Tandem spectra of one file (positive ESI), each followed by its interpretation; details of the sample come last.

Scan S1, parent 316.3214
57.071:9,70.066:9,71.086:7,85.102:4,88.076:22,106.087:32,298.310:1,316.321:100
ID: Ion formula C19H42NO2+; adduct and structure open. Observed at 248 s.

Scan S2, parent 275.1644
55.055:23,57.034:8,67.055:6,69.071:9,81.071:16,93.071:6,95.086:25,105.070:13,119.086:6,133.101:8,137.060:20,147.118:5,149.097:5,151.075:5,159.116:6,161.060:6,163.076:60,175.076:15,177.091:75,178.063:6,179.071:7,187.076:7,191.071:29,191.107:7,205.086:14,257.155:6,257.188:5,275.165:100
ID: Ion formula C17H23O3+; adduct and structure open. Observed at 249 s.

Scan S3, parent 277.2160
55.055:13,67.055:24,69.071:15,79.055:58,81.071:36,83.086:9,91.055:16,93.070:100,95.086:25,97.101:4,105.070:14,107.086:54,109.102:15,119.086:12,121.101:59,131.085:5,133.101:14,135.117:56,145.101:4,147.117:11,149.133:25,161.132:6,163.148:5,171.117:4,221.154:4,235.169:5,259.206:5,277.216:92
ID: Main product ions: 93.070 C7H9+, 79.055 C6H7+. FA 18:3;O, C18H30O3, [M+H-H2O]+ (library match). (fatty acid). Observed at 256 s.

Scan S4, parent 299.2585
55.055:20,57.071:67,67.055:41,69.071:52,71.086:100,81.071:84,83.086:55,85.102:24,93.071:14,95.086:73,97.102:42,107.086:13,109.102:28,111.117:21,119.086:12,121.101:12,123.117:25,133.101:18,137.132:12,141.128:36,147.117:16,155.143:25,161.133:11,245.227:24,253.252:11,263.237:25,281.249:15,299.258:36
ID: Ion C18H35O3+, likely [M+H]+ of C18H34O3; structure open. Likely class: Fatty Acyls. Observed at 260 s.
Chance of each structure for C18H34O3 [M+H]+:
- 9-Oxooctadecanoic acid, CCCCCCCCCC(=O)CCCCCCCC(=O)O: 46%
- 10-Oxooctadecanoic acid, CCCCCCCCC(=O)CCCCCCCCC(=O)O: 5%
- FA 18:1+1O, CCCCCCCCC1OC1CCCCCCCC(=O)O: 4%
- other: 45%

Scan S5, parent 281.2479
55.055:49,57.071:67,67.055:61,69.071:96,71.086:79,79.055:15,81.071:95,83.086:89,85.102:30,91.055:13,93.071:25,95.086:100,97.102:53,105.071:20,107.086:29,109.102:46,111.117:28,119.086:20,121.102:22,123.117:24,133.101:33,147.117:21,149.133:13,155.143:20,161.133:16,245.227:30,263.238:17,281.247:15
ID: Ion formula C18H33O2+; adduct and structure open. Likely class: Fatty Acyls. Possibly an in-source product of S4. Observed at 260 s.

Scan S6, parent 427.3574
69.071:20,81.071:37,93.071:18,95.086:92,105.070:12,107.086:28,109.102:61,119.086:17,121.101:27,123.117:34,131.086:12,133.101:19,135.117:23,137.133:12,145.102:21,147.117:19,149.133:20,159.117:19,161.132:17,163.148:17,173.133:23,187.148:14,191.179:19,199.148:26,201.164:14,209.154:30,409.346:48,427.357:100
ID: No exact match. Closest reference: Allobetulin, CC1(C)CCC23CCC4(C)C(CCC5C6(C)CCC(O)C(C)(C)C6CCC54C)C2C1OC3 ([M+H]+ 443.3884), shifted by -16.0313 (-CH4). Likely C29H46O2, observed as [M+H]+. The scaffold is a hypothesis. Observed at 263 s.

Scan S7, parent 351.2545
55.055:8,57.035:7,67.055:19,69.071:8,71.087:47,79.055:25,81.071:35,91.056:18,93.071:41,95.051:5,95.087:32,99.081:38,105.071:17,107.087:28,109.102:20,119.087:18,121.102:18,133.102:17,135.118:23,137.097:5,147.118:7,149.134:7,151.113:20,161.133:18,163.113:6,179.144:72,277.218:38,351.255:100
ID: Ion formula C21H35O4+; adduct and structure open. Observed at 264 s.

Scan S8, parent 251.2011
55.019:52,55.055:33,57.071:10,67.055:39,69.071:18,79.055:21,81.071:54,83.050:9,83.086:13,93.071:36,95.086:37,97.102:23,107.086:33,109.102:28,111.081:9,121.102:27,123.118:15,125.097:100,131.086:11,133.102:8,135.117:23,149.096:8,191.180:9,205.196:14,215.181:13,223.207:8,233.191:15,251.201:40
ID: Ion formula C16H27O2+; adduct and structure open. Observed at 267 s.

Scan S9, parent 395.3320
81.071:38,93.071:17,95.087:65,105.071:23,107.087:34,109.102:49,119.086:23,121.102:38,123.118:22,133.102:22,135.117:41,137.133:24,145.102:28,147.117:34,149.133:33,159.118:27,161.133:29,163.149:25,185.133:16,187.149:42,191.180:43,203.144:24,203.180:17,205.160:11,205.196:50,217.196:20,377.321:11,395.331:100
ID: Assigned ions: 205.196 C15H25+, 191.180 C14H23+, 109.102 C8H13+, 95.087 C7H11+. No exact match. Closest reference: Allobetulin, CC1(C)CCC23CCC4(C)C(CCC5C6(C)CCC(O)C(C)(C)C6CCC54C)C2C1OC3 ([M+H-H2O]+ 425.3778), shifted by -30.0470 (-C2H6). Ion formula C28H43O+. The link is tentative. Observed at 271 s.

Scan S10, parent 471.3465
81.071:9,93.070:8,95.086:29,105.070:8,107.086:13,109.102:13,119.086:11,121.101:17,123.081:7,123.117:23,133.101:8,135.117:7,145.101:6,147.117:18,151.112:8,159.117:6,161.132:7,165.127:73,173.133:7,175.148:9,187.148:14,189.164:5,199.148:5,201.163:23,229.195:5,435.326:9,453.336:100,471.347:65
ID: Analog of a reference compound (CC(=CCCC(C)C1CCC2(C)C3=CCC4C(C)(C)C(=O)CCC4(C)C3CCC12C)C(=O)O); mass difference +15.9949, +O. Ion C30H47O4+, neutral C30H46O4. Reads as an extra oxygen (hydroxylated or oxidized form). The scaffold is a hypothesis. Observed at 274 s.

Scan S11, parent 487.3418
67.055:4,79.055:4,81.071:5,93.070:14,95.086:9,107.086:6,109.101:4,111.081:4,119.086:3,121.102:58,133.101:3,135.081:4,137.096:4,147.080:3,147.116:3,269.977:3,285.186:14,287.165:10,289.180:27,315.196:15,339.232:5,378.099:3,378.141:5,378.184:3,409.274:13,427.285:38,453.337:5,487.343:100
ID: Ion formula C30H47O5+; adduct and structure open. Observed at 274 s.

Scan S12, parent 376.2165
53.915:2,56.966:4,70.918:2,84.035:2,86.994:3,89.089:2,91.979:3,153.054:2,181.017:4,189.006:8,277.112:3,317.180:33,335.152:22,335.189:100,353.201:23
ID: Unknown. Observed at 279 s.

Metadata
Organism: Bruguiera cylindrica
Mass spectrometer: Q Exactive
Study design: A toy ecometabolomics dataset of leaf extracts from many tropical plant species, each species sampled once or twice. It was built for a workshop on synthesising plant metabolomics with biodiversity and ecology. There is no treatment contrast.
Run details: extract: ethyl acetate (100%); method: Q Exactive, reverse phase C18, ESI positive; material: leaves
Project: sdiv ecometabolomics toydataset
